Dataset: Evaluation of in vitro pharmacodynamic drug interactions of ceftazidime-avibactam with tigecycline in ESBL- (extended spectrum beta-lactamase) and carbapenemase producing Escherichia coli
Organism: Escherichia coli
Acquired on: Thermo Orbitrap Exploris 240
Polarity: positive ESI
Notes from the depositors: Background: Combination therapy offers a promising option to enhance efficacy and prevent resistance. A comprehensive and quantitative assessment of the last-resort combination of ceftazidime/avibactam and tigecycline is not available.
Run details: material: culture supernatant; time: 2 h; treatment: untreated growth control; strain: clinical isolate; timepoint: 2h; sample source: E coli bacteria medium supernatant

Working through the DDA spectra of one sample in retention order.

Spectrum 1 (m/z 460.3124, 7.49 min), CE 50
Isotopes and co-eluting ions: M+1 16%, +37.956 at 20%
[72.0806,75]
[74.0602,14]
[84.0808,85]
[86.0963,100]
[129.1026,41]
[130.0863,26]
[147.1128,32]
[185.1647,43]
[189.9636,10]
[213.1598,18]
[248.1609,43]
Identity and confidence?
The ion is C21H42N5O6+. Class: Polypeptides. (p = 1.00).
Peak formulas, by exact mass: m/z 72.0806 C4H10N+ | m/z 74.0602 C3H8NO+ | m/z 84.0808 C5H10N+ | m/z 86.0963 C5H12N+ | m/z 129.1026 C6H13N2O+ | m/z 130.0863 C6H12NO2+ | m/z 147.1128 C6H15N2O2+ | m/z 185.1647 C10H21N2O+ | m/z 213.1598 C11H21N2O2+ | m/z 248.1609 C10H22N3O4+

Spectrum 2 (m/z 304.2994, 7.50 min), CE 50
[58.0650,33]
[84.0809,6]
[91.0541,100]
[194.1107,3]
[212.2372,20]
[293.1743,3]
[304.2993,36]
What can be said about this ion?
Benzododecinium, CCCCCCCCCCCC[N+](C)(C)Cc1ccccc1 or a close isomer (C21H38N, [M]+). Class: Benzene and substituted derivatives. (p = 0.97).
Peak formulas, by exact mass: m/z 58.0650 C3H8N+ | m/z 84.0809 C5H10N+ | m/z 91.0541 C7H7+ | m/z 212.2372 C14H30N+ | m/z 304.2993 precursor
Possible structures for C21H38N [M]+ (probability): 97% Benzododecinium, CCCCCCCCCCCC[N+](C)(C)Cc1ccccc1 | 3% other

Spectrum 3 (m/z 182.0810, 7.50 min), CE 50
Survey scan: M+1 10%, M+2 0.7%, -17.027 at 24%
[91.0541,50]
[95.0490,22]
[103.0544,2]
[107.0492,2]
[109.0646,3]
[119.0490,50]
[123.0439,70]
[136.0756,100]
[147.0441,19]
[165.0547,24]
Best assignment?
Neutral formula C9H11NO3 ([M+H]+); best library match Tyrosine, SMILES NC(Cc1ccc(O)cc1)C(=O)O. Class: Organic acids and derivatives / Carboxylic acids and derivatives.
Peak formulas, by exact mass: m/z 91.0541 C7H7+ | m/z 95.0490 C6H7O+ | m/z 103.0544 C8H7+ | m/z 107.0492 C7H7O+ | m/z 109.0646 C7H9O+ | m/z 119.0490 C8H7O+ | m/z 123.0439 C7H7O2+ | m/z 136.0756 C8H10NO+ | m/z 147.0441 C9H7O2+ | m/z 165.0547 C9H9O3+

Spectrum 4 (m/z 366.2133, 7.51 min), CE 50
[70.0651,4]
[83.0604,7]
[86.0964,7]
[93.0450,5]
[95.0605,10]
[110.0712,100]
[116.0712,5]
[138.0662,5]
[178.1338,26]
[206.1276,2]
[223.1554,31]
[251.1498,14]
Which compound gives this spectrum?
Likely formula C17H27N5O4 ([M+H]+, ion C17H28N5O4+). Class: Carboxylic acids and derivatives. (p = 0.98).
Peak formulas, by exact mass: m/z 70.0651 C4H8N+ | m/z 83.0604 C4H7N2+ | m/z 86.0964 C5H12N+ | m/z 93.0450 C5H5N2+ | m/z 95.0605 C5H7N2+ | m/z 110.0712 C5H8N3+ | m/z 116.0712 C5H10NO2+ | m/z 138.0662 C6H8N3O+ | m/z 178.1338 C10H16N3+ | m/z 223.1554 C11H19N4O+ | m/z 251.1498 C12H19N4O2+
Possible structures for C17H27N5O4 [M+H]+ (probability): 44% CC(C)CC(NC(=O)C(N)Cc1cnc[nH]1)C(=O)N1CCCC1C(=O)O | 16% CCC(C)C(NC(=O)C(N)Cc1cnc[nH]1)C(=O)N1CCCC1C(=O)O | 40% other

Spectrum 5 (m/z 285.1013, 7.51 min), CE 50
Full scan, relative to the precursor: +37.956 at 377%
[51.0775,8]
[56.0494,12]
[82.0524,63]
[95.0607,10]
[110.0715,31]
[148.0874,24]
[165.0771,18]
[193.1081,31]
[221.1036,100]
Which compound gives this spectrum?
Likely formula C11H16N4O3S ([M+H]+, ion C11H17N4O3S+). Class: Carboxylic acids and derivatives. (p = 0.93).
Peak formulas, by exact mass: m/z 56.0494 C3H6N+ | m/z 95.0607 C5H7N2+ | m/z 110.0715 C5H8N3+ | m/z 148.0874 C8H10N3+ | m/z 165.0771 C7H9N4O+ | m/z 193.1081 C9H13N4O+ | m/z 221.1036 C10H13N4O2+
Possible structures for C11H16N4O3S [M+H]+ (probability): 14% C[S+]([O-])CCC1NC(=O)C(Cc2cnc[nH]2)NC1=O (in silico) | 86% other

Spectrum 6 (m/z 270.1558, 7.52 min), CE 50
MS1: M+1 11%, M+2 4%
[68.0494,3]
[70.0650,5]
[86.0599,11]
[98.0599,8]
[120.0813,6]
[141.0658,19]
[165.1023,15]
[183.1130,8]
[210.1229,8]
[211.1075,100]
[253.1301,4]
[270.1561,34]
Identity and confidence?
Likely formula C11H19N5O3 ([M+H]+, ion C11H20N5O3+). Class: Carboxylic acids and derivatives. (p = 0.97).
Peak formulas, by exact mass: m/z 70.0650 C4H8N+ | m/z 86.0599 C4H8NO+ | m/z 98.0599 C5H8NO+ | m/z 120.0813 C8H10N+ | m/z 141.0658 C6H9N2O2+ | m/z 165.1023 C9H13N2O+ | m/z 183.1130 C9H15N2O2+ | m/z 210.1229 C10H16N3O2+ | m/z 211.1075 C10H15N2O3+ | m/z 270.1561 precursor
Possible structures for C11H19N5O3 [M+H]+ (probability): 20% N=C(N)NCCCC1NC(=O)C2CC(O)CN2C1=O (in silico) | 80% other

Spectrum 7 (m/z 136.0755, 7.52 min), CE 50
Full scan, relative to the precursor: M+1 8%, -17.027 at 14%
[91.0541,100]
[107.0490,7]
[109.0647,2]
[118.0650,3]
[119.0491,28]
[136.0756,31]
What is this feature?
The ion is C8H10NO+. Possibly formed in the source. (p = 1.00).
Peak formulas, by exact mass: m/z 91.0541 C7H7+ | m/z 107.0490 C7H7O+ | m/z 119.0491 C8H7O+ | m/z 136.0756 precursor

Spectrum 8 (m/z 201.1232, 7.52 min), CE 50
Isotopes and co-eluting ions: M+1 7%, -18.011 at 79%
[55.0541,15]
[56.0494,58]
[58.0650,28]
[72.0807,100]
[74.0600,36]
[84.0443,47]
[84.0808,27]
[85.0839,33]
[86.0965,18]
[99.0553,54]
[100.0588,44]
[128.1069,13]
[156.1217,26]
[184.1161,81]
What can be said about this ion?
The ion is C9H17N2O3+. (p = 1.00).
Peak formulas, by exact mass: m/z 55.0541 C4H7+ | m/z 56.0494 C3H6N+ | m/z 58.0650 C3H8N+ | m/z 72.0807 C4H10N+ | m/z 74.0600 C3H8NO+ | m/z 84.0443 C4H6NO+ | m/z 84.0808 C5H10N+ | m/z 86.0965 C5H12N+ | m/z 99.0553 C4H7N2O+ | m/z 128.1069 C7H14NO+
Possible structures for C9H16N2O3 [M+H]+ (probability): 15% 3-[(1R)-1-hydroxyethyl]-6-propan-2-ylpiperazine-2,5-dione, CC(C)C1NC(=O)C(C(C)O)NC1=O | 85% other

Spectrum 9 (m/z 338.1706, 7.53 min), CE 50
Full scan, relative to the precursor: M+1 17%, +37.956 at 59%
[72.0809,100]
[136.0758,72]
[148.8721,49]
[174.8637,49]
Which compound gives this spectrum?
The ion is C16H24N3O5+. (p = 0.93).
Peak formulas, by exact mass: m/z 72.0809 C4H10N+ | m/z 136.0758 C8H10NO+
Possible structures for C16H23N3O5 [M+H]+ (probability): 5% Val-Tyr-Gly, CC(C)C(N)C(=O)NC(Cc1ccc(O)cc1)C(=O)NCC(=O)O | 4% Val-Gly-Tyr, CC(C)C(N)C(=O)NCC(=O)NC(Cc1ccc(O)cc1)C(=O)O | 4% Tyr-Gly-Val, CC(C)C(NC(=O)CNC(=O)C(N)Cc1ccc(O)cc1)C(=O)O | 87% other

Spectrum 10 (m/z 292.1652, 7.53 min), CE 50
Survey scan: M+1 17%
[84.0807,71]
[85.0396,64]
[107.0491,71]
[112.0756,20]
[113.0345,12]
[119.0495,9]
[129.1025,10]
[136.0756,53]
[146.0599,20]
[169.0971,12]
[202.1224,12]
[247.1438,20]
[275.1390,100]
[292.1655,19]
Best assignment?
The ion is C15H22N3O3+. Class: Carboxylic acids and derivatives. (p = 0.99).
Peak formulas, by exact mass: m/z 84.0807 C5H10N+ | m/z 85.0396 C3H5N2O+ | m/z 107.0491 C7H7O+ | m/z 112.0756 C6H10NO+ | m/z 113.0345 C4H5N2O2+ | m/z 119.0495 C8H7O+ | m/z 129.1025 C6H13N2O+ | m/z 136.0756 C8H10NO+ | m/z 146.0599 C9H8NO+ | m/z 169.0971 C8H13N2O2+ | m/z 202.1224 C13H16NO+ | m/z 247.1438 C14H19N2O2+ | m/z 275.1390 C15H19N2O3+ | m/z 292.1655 precursor

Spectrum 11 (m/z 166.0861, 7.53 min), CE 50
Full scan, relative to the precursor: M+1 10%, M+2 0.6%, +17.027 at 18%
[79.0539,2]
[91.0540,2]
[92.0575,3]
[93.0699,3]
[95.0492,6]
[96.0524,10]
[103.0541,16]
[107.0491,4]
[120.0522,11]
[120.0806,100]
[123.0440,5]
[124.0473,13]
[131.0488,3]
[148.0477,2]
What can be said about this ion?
Formula C9H11NO2, ion [M+H]+. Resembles Phenylalanine (NC(Cc1ccccc1)C(=O)O) but not peak for peak; possibly an isomer. (Organic acids and derivatives / Carboxylic acids and derivatives).
Peak formulas, by exact mass: m/z 79.0539 C6H7+ | m/z 91.0540 C7H7+ | m/z 93.0699 C7H9+ | m/z 103.0541 C8H7+ | m/z 107.0491 C7H7O+ | m/z 120.0806 C8H10N+ | m/z 131.0488 C9H7O+

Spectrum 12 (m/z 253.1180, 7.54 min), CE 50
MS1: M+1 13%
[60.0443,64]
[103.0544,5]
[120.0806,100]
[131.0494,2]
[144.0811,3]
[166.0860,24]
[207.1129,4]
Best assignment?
Formula C12H16N2O4, ion [M+H]+. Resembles Ser-phe (NC(CO)C(=O)NC(Cc1ccccc1)C(=O)O) but not peak for peak; possibly an isomer. Class: Organic acids and derivatives / Carboxylic acids and derivatives.
Peak formulas, by exact mass: m/z 60.0443 C2H6NO+ | m/z 120.0806 C8H10N+ | m/z 131.0494 C9H7O+ | m/z 144.0811 C10H10N+ | m/z 166.0860 C9H12NO2+ | m/z 207.1129 C11H15N2O2+

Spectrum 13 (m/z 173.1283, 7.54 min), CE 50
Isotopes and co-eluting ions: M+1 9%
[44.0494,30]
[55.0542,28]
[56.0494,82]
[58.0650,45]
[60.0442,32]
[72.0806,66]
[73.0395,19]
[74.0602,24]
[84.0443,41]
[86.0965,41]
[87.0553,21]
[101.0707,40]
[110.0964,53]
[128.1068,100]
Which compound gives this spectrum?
The ion is C8H17N2O2+. (p = 0.99).
Peak formulas, by exact mass: m/z 44.0494 C2H6N+ | m/z 55.0542 C4H7+ | m/z 56.0494 C3H6N+ | m/z 58.0650 C3H8N+ | m/z 60.0442 C2H6NO+ | m/z 72.0806 C4H10N+ | m/z 73.0395 C2H5N2O+ | m/z 74.0602 C3H8NO+ | m/z 84.0443 C4H6NO+ | m/z 86.0965 C5H12N+ | m/z 87.0553 C3H7N2O+ | m/z 101.0707 C4H9N2O+ | m/z 110.0964 C7H12N+ | m/z 128.1068 C7H14NO+

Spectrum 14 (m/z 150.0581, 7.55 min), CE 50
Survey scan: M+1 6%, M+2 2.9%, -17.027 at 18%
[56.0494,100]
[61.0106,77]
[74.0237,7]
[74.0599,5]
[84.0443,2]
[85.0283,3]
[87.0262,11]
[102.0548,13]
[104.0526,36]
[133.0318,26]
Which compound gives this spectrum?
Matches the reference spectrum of Methionine. Formula C5H11NO2S, ion [M+H]+, structure O=C(O)C(N)CCSC. Belongs to Carboxylic acids and derivatives.
Peak formulas, by exact mass: m/z 56.0494 C3H6N+ | m/z 61.0106 C2H5S+ | m/z 74.0237 C2H4NO2+ | m/z 74.0599 C3H8NO+ | m/z 84.0443 C4H6NO+ | m/z 85.0283 C4H5O2+ | m/z 87.0262 C4H7S+ | m/z 102.0548 C4H8NO2+ | m/z 104.0526 C4H10NS+ | m/z 133.0318 C5H9O2S+

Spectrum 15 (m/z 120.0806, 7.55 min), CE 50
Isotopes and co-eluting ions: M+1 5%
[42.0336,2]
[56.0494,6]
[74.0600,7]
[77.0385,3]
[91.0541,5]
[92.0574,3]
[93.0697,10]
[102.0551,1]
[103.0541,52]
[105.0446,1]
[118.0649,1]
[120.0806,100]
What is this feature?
The ion is C8H10N+. Possibly formed in the source. (p = 1.00).
Peak formulas, by exact mass: m/z 56.0494 C3H6N+ | m/z 77.0385 C6H5+ | m/z 91.0541 C7H7+ | m/z 93.0697 C7H9+ | m/z 103.0541 C8H7+ | m/z 120.0806 precursor

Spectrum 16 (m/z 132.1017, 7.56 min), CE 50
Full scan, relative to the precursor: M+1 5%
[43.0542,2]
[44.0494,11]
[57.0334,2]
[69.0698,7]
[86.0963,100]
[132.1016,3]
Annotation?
Tentative: Leucine (C6H13NO2, [M+H]+), C(=O)(O)C(N)CC(C)C, or a close isomer. Alternative with the same formula: Norleucine (CCCCC(N)C(=O)O). Compound class: Organic acids and derivatives / Carboxylic acids and derivatives.
Peak formulas, by exact mass: m/z 43.0542 C3H7+ | m/z 44.0494 C2H6N+ | m/z 69.0698 C5H9+ | m/z 86.0963 C5H12N+ | m/z 132.1016 precursor

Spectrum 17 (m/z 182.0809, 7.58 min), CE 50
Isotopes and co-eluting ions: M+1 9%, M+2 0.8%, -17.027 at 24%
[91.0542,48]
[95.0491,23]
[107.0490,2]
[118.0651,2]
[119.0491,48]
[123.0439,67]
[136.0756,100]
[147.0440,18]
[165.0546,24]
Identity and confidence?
Level 2: Tyrosine | C9H11NO3 | [M+H]+ | NC(Cc1ccc(O)cc1)C(=O)O. Class: Carboxylic acids and derivatives.
Peak formulas, by exact mass: m/z 91.0542 C7H7+ | m/z 95.0491 C6H7O+ | m/z 107.0490 C7H7O+ | m/z 118.0651 C8H8N+ | m/z 119.0491 C8H7O+ | m/z 123.0439 C7H7O2+ | m/z 136.0756 C8H10NO+ | m/z 147.0440 C9H7O2+ | m/z 165.0546 C9H9O3+

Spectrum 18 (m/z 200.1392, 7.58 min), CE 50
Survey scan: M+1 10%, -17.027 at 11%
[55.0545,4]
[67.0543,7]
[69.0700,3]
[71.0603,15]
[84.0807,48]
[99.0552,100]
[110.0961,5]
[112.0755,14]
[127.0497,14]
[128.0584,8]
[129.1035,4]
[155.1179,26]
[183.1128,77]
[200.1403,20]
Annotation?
The ion is C9H18N3O2+. Class: Carboxylic acids and derivatives. (p = 0.99).
Peak formulas, by exact mass: m/z 55.0545 C4H7+ | m/z 67.0543 C5H7+ | m/z 71.0603 C3H7N2+ | m/z 84.0807 C5H10N+ | m/z 99.0552 C4H7N2O+ | m/z 110.0961 C7H12N+ | m/z 112.0755 C6H10NO+ | m/z 127.0497 C5H7N2O2+ | m/z 155.1179 C8H15N2O+ | m/z 183.1128 C9H15N2O2+ | m/z 200.1403 precursor
Possible structures for C9H17N3O2 [M+H]+ (probability): 27% 3-(4-aminobutyl)-6-methylpiperazine-2,5-dione, CC1NC(=O)C(CCCCN)NC1=O | 73% other

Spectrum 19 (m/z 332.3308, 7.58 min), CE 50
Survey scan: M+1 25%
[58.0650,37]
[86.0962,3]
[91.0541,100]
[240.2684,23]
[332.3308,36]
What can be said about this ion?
Benzyl-dimethyl-tetradecylammonium, CCCCCCCCCCCCCC[N+](C)(C)Cc1ccccc1 or a close isomer (C23H42N, [M]+). Class: Benzene and substituted derivatives. (p = 0.96).
Peak formulas, by exact mass: m/z 58.0650 C3H8N+ | m/z 91.0541 C7H7+ | m/z 240.2684 C16H34N+ | m/z 332.3308 precursor
Possible structures for C23H42N [M]+ (probability): 96% Benzyl-dimethyl-tetradecylammonium, CCCCCCCCCCCCCC[N+](C)(C)Cc1ccccc1 | 4% other

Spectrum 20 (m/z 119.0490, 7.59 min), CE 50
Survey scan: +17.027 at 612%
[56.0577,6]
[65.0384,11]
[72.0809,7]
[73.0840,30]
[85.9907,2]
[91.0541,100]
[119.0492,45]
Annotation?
The ion is C8H7O+. (p = 0.99).
Peak formulas, by exact mass: m/z 65.0384 C5H5+ | m/z 91.0541 C7H7+ | m/z 119.0492 precursor
Possible structures for C8H8O2 [M+H-H2O]+ (probability): 30% Phenylacetic acid, O=C(O)Cc1ccccc1 | 70% other

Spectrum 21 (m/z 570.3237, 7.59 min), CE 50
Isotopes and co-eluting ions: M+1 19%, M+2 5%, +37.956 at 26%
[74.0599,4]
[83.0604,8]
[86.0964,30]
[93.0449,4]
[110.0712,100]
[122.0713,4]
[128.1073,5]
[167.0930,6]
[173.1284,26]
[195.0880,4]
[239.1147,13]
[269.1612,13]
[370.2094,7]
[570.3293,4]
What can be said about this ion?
Likely formula C25H43N7O8 ([M+H]+, ion C25H44N7O8+). Class: Carboxylic acids and derivatives. (p = 0.99).
Peak formulas, by exact mass: m/z 83.0604 C4H7N2+ | m/z 86.0964 C5H12N+ | m/z 93.0449 C5H5N2+ | m/z 110.0712 C5H8N3+ | m/z 122.0713 C6H8N3+ | m/z 128.1073 C7H14NO+ | m/z 167.0930 C7H11N4O+ | m/z 173.1284 C8H17N2O2+ | m/z 195.0880 C8H11N4O2+ | m/z 239.1147 C12H17NO4+• | m/z 269.1612 C12H21N4O3+ | m/z 570.3293 precursor

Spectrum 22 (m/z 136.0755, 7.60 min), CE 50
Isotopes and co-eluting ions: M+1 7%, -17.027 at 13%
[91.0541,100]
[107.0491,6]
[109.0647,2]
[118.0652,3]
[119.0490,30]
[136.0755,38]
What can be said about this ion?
The ion is C8H10NO+. Possibly formed in the source. (p = 1.00).
Peak formulas, by exact mass: m/z 91.0541 C7H7+ | m/z 107.0491 C7H7O+ | m/z 119.0490 C8H7O+ | m/z 136.0755 precursor

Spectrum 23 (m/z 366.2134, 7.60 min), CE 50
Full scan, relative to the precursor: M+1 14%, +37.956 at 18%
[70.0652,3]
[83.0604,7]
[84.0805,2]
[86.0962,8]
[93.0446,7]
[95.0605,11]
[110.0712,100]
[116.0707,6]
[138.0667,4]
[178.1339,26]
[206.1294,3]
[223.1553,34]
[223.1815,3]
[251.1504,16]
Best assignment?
Likely formula C17H27N5O4 ([M+H]+, ion C17H28N5O4+). Class: Carboxylic acids and derivatives. (p = 0.98).
Peak formulas, by exact mass: m/z 83.0604 C4H7N2+ | m/z 86.0962 C5H12N+ | m/z 93.0446 C5H5N2+ | m/z 95.0605 C5H7N2+ | m/z 110.0712 C5H8N3+ | m/z 116.0707 C5H10NO2+ | m/z 138.0667 C6H8N3O+ | m/z 178.1339 C10H16N3+ | m/z 223.1553 C11H19N4O+ | m/z 251.1504 C12H19N4O2+
Possible structures for C17H27N5O4 [M+H]+ (probability): 44% CC(C)CC(NC(=O)C(N)Cc1cnc[nH]1)C(=O)N1CCCC1C(=O)O | 16% CCC(C)C(NC(=O)C(N)Cc1cnc[nH]1)C(=O)N1CCCC1C(=O)O | 40% other

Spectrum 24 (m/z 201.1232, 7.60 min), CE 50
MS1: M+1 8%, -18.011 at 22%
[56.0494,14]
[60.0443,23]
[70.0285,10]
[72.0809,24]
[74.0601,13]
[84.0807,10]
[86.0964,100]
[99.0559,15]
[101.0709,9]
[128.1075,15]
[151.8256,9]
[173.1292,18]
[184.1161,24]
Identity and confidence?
The ion is C9H17N2O3+. (p = 1.00).
Peak formulas, by exact mass: m/z 56.0494 C3H6N+ | m/z 60.0443 C2H6NO+ | m/z 70.0285 C3H4NO+ | m/z 72.0809 C4H10N+ | m/z 74.0601 C3H8NO+ | m/z 84.0807 C5H10N+ | m/z 86.0964 C5H12N+ | m/z 99.0559 C4H7N2O+ | m/z 101.0709 C4H9N2O+ | m/z 128.1075 C7H14NO+ | m/z 173.1292 C8H17N2O2+
Possible structures for C9H16N2O3 [M+H]+ (probability): 10% Cyclo-(Ile-Ser), CCC(C)C1NC(=O)C(CO)NC1=O | 4% CC(C)CC1N=C(O)C(CO)N=C1O | 86% other

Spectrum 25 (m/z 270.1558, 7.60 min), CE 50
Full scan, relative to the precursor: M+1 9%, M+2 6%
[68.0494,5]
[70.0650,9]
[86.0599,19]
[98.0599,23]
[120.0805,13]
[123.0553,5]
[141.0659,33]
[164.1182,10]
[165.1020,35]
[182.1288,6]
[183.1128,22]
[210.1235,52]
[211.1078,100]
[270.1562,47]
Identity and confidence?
Likely formula C11H19N5O3 ([M+H]+, ion C11H20N5O3+). Class: Carboxylic acids and derivatives. (p = 0.99).
Peak formulas, by exact mass: m/z 68.0494 C4H6N+ | m/z 70.0650 C4H8N+ | m/z 86.0599 C4H8NO+ | m/z 98.0599 C5H8NO+ | m/z 120.0805 C8H10N+ | m/z 123.0553 C6H7N2O+ | m/z 141.0659 C6H9N2O2+ | m/z 164.1182 C9H14N3+ | m/z 165.1020 C9H13N2O+ | m/z 182.1288 C9H16N3O+ | m/z 183.1128 C9H15N2O2+ | m/z 210.1235 C10H16N3O2+ | m/z 211.1078 C10H15N2O3+ | m/z 270.1562 precursor
Possible structures for C11H19N5O3 [M+H]+ (probability): 20% N=C(N)NCCCC1NC(=O)C2CC(O)CN2C1=O (in silico) | 80% other

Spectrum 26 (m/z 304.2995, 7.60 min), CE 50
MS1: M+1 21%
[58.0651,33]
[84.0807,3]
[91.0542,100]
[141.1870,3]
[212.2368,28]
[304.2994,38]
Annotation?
The ion is C21H38N+. Class: Benzene and substituted derivatives. (p = 1.00).
Peak formulas, by exact mass: m/z 58.0651 C3H8N+ | m/z 91.0542 C7H7+ | m/z 212.2368 C14H30N+ | m/z 304.2994 precursor

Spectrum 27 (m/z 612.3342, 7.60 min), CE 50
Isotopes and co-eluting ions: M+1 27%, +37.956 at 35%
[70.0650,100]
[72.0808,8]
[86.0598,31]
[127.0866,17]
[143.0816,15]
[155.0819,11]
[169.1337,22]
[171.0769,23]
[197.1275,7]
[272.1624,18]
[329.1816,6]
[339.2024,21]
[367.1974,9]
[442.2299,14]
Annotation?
Likely formula C27H45N7O9 ([M+H]+, ion C27H46N7O9+). Class: Polypeptides. (p = 0.97).
Peak formulas, by exact mass: m/z 70.0650 C4H8N+ | m/z 72.0808 C4H10N+ | m/z 86.0598 C4H8NO+ | m/z 127.0866 C6H11N2O+ | m/z 143.0816 C6H11N2O2+ | m/z 155.0819 C7H11N2O2+ | m/z 169.1337 C9H17N2O+ | m/z 171.0769 C7H11N2O3+ | m/z 197.1275 C10H17N2O2+ | m/z 272.1624 C13H18N7+ | m/z 329.1816 C14H25N4O5+ | m/z 339.2024 C16H27N4O4+ | m/z 367.1974 C17H27N4O5+ | m/z 442.2299 C19H32N5O7+

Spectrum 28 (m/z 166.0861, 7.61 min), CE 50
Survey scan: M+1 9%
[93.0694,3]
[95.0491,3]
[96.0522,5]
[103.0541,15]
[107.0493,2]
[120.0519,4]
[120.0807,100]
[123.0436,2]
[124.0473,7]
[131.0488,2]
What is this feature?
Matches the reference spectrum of Phenylalanine. Formula C9H11NO2, ion [M+H]+, structure NC(Cc1ccccc1)C(=O)O. Belongs to Organic acids and derivatives / Carboxylic acids and derivatives.
Peak formulas, by exact mass: m/z 93.0694 C7H9+ | m/z 103.0541 C8H7+ | m/z 107.0493 C7H7O+ | m/z 120.0807 C8H10N+ | m/z 131.0488 C9H7O+

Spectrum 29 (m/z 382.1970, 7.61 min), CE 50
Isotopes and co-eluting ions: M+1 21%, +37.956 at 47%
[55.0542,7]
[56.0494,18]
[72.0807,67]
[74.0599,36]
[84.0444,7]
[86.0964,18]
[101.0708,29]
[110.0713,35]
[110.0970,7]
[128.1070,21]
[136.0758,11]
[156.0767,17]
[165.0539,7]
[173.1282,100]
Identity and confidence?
Likely formula C18H27N3O6 ([M+H]+, ion C18H28N3O6+). Class: Polypeptides. (p = 1.00).
Peak formulas, by exact mass: m/z 55.0542 C4H7+ | m/z 56.0494 C3H6N+ | m/z 72.0807 C4H10N+ | m/z 74.0599 C3H8NO+ | m/z 84.0444 C4H6NO+ | m/z 86.0964 C5H12N+ | m/z 101.0708 C4H9N2O+ | m/z 110.0713 C5H8N3+ | m/z 110.0970 C7H12N+ | m/z 128.1070 C7H14NO+ | m/z 136.0758 C8H10NO+ | m/z 156.0767 C6H10N3O2+ | m/z 165.0539 C9H9O3+ | m/z 173.1282 C8H17N2O2+
Possible structures for C18H27N3O6 [M+H]+ (probability): 50% Thr-Val-Tyr, CC(C)C(NC(=O)C(N)C(C)O)C(=O)NC(Cc1ccc(O)cc1)C(=O)O | 4% Val-Thr-Tyr, CC(C)C(N)C(=O)NC(C(=O)NC(Cc1ccc(O)cc1)C(=O)O)C(C)O | 46% other

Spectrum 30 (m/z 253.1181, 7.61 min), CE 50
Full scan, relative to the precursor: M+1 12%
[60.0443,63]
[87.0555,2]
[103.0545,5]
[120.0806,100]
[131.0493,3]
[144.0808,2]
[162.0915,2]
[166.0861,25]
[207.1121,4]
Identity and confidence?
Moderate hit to Ser-phe, NC(CO)C(=O)NC(Cc1ccccc1)C(=O)O; C12H16N2O4 as [M+H]+. The formula is firmer than the structure. (Organic acids and derivatives > Carboxylic acids and derivatives).
Peak formulas, by exact mass: m/z 60.0443 C2H6NO+ | m/z 87.0555 C3H7N2O+ | m/z 120.0806 C8H10N+ | m/z 131.0493 C9H7O+ | m/z 144.0808 C10H10N+ | m/z 162.0915 C10H12NO+ | m/z 166.0861 C9H12NO2+ | m/z 207.1121 C11H15N2O2+
